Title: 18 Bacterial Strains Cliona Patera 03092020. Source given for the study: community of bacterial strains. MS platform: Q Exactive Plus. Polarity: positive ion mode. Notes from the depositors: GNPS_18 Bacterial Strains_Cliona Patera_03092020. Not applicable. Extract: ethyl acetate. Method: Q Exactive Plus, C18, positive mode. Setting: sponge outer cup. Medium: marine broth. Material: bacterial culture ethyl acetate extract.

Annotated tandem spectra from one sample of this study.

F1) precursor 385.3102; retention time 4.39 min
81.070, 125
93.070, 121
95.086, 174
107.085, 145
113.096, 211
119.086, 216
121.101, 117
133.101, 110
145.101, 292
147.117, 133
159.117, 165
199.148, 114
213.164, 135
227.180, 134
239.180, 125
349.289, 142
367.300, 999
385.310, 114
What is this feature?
Composition C26H41O2+; not identified further. Estimated probability 0.99.
Peak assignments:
  81.070: C6H9+
  93.070: C7H9+
  95.086: C7H11+
  107.085: C8H11+
  113.096: C7H13O+
  119.086: C9H11+
  121.101: C9H13+
  133.101: C10H13+
  145.101: C11H13+
  147.117: C11H15+
  159.117: C12H15+
  199.148: C15H19+
  213.164: C16H21+
  227.180: C17H23+
  239.180: C18H23+
  349.289: C26H37+ (loss of 2 H2O)
  367.300: C26H39O+ (loss of H2O)
  385.310: precursor

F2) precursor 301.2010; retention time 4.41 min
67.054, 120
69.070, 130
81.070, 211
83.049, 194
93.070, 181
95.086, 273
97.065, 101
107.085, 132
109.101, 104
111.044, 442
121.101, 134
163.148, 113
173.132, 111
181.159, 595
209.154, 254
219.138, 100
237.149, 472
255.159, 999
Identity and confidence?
C16H29O5+; most likely C16H28O5 as [M+H]+. No structure assigned. Estimated probability 0.87.
Peak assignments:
  67.054: C5H7+
  69.070: C5H9+
  81.070: C6H9+
  83.049: C5H7O+
  93.070: C7H9+
  95.086: C7H11+
  97.065: C6H9O+
  107.085: C8H11+
  109.101: C8H13+
  111.044: C6H7O2+
  121.101: C9H13+
  163.148: C12H19+
  173.132: C13H17+
  181.159: C12H21O+
  209.154: C13H21O2+ (loss of C3H8O3)
  219.138: C14H19O2+ (loss of C2H10O3)
  237.149: C14H21O3+ (loss of C2H8O2)
  255.159: C14H23O4+ (loss of C2H6O)

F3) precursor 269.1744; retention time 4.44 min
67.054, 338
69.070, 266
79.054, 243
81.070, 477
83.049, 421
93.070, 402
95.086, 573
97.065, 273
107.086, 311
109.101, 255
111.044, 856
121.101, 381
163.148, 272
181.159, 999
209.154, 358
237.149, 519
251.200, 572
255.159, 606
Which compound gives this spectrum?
Composition C15H25O4+; not identified further. Estimated probability 1.00.
Peak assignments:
  67.054: C5H7+
  69.070: C5H9+
  79.054: C6H7+
  81.070: C6H9+
  83.049: C5H7O+
  93.070: C7H9+
  95.086: C7H11+
  97.065: C6H9O+
  107.086: C8H11+
  109.101: C8H13+
  111.044: C6H7O2+
  121.101: C9H13+
  163.148: C12H19+
  181.159: C12H21O+ (loss of C3H4O3)
  209.154: C13H21O2+ (loss of C2H4O2)
  237.149: C14H21O3+ (loss of CH4O)
  255.159: C14H23O4+ (loss of CH2)

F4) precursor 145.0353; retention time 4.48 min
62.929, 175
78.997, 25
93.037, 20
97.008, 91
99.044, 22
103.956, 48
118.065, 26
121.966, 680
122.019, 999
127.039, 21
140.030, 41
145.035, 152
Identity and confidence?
Unknown.

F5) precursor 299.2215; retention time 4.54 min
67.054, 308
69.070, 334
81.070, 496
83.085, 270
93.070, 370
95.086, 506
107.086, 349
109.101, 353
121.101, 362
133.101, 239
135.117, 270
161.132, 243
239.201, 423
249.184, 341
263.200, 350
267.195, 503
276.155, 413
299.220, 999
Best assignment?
C17H31O4+ fits the precursor and fragments; [M+H]+ of C17H30O4. Structure not assigned.
Peak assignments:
  67.054: C5H7+
  69.070: C5H9+
  81.070: C6H9+
  83.085: C6H11+
  93.070: C7H9+
  95.086: C7H11+
  107.086: C8H11+
  109.101: C8H13+
  121.101: C9H13+
  133.101: C10H13+
  135.117: C10H15+
  161.132: C12H17+
  239.201: C15H27O2+ (loss of C2H4O2)
  249.184: C16H25O2+ (loss of CH6O2)
  263.200: C17H27O2+ (loss of 2 H2O)
  267.195: C16H27O3+ (loss of CH4O)
  299.220: precursor

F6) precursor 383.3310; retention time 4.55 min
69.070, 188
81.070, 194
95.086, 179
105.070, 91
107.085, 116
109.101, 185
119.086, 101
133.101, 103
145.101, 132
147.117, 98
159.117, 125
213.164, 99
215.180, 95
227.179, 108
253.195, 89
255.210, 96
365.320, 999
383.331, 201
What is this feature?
Composition C27H43O+; not identified further. Estimated probability 1.00.
Peak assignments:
  69.070: C5H9+
  81.070: C6H9+
  95.086: C7H11+
  105.070: C8H9+
  107.085: C8H11+
  109.101: C8H13+
  119.086: C9H11+
  133.101: C10H13+
  145.101: C11H13+
  147.117: C11H15+
  159.117: C12H15+
  213.164: C16H21+
  215.180: C16H23+
  227.179: C17H23+
  253.195: C19H25+
  255.210: C19H27+
  365.320: C27H41+ (loss of H2O)
  383.331: precursor

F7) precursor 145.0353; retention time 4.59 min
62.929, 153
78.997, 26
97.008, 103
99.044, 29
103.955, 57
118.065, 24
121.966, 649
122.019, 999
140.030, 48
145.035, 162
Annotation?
Not annotated.

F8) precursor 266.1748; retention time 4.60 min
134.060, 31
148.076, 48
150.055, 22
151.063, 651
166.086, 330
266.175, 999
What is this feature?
C15H24NO3+; most likely C15H23NO3 as [M+H]+. No structure assigned. Estimated probability 1.00.
Peak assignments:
  134.060: C8H8NO+
  148.076: C9H10NO+
  151.063: C8H9NO2+•
  166.086: C9H12NO2+
  266.175: precursor
Chance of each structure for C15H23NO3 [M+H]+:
  0.46 2-butoxyethyl 4-(dimethylamino)benzoate, CCCCOCCOC(=O)c1ccc(N(C)C)cc1
  0.23 6-hydroxyhexyl 4-(dimethylamino)benzoate, CN(C)c1ccc(C(=O)OCCCCCCO)cc1
  0.31 something else

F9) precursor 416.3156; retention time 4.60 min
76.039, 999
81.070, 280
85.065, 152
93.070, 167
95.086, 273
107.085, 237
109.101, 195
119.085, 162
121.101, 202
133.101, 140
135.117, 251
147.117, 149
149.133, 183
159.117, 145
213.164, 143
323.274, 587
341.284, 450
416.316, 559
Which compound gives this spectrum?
Composition C26H42NO3+; not identified further. Estimated probability 1.00.
Peak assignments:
  76.039: C2H6NO2+
  81.070: C6H9+
  85.065: C5H9O+
  93.070: C7H9+
  95.086: C7H11+
  107.085: C8H11+
  109.101: C8H13+
  119.085: C9H11+
  121.101: C9H13+
  133.101: C10H13+
  135.117: C10H15+
  147.117: C11H15+
  149.133: C11H17+
  159.117: C12H15+
  213.164: C16H21+
  323.274: C24H35+ (loss of C2H7NO3)
  341.284: C24H37O+ (loss of C2H5NO2)
  416.316: precursor

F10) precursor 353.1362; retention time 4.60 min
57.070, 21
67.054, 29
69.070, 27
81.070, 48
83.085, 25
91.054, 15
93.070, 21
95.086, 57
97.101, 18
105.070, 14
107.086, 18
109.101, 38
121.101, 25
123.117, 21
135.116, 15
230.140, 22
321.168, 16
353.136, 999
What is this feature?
C19H22NaO5+; most likely C19H22O5 as [M+Na]+. No structure assigned. Estimated probability 0.90.
Peak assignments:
  57.070: C4H9+
  67.054: C5H7+
  69.070: C5H9+
  81.070: C6H9+
  83.085: C6H11+
  91.054: C7H7+
  93.070: C7H9+
  95.086: C7H11+
  97.101: C7H13+
  105.070: C8H9+
  107.086: C8H11+
  109.101: C8H13+
  121.101: C9H13+
  123.117: C9H15+
  135.116: C10H15+
  353.136: precursor

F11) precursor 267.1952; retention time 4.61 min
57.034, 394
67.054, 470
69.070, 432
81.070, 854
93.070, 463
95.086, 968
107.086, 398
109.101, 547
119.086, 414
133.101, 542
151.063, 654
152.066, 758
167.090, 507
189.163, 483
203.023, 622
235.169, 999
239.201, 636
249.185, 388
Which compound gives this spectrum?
Composition C16H27O3+; not identified further. Estimated probability 0.99.
Peak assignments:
  57.034: C3H5O+
  67.054: C5H7+
  69.070: C5H9+
  81.070: C6H9+
  93.070: C7H9+
  95.086: C7H11+
  107.086: C8H11+
  109.101: C8H13+
  119.086: C9H11+
  133.101: C10H13+
  189.163: C14H21+ (loss of C2H6O3)
  235.169: C15H23O2+ (loss of CH4O)
  239.201: C15H27O2+ (loss of CO)
  249.185: C16H25O2+ (loss of H2O)

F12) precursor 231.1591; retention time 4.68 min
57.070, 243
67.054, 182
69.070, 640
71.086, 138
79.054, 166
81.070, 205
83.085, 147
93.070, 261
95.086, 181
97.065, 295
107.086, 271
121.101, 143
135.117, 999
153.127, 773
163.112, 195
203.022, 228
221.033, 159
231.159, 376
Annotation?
Composition C12H23O4+; not identified further. Estimated probability 1.00.
Peak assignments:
  57.070: C4H9+
  67.054: C5H7+
  69.070: C5H9+
  71.086: C5H11+
  79.054: C6H7+
  81.070: C6H9+
  83.085: C6H11+
  93.070: C7H9+
  95.086: C7H11+
  97.065: C6H9O+
  107.086: C8H11+
  121.101: C9H13+
  135.117: C10H15+ (loss of C2H8O4)
  153.127: C10H17O+ (loss of C2H6O3)
  163.112: C11H15O+ (loss of CH8O3)
  231.159: precursor
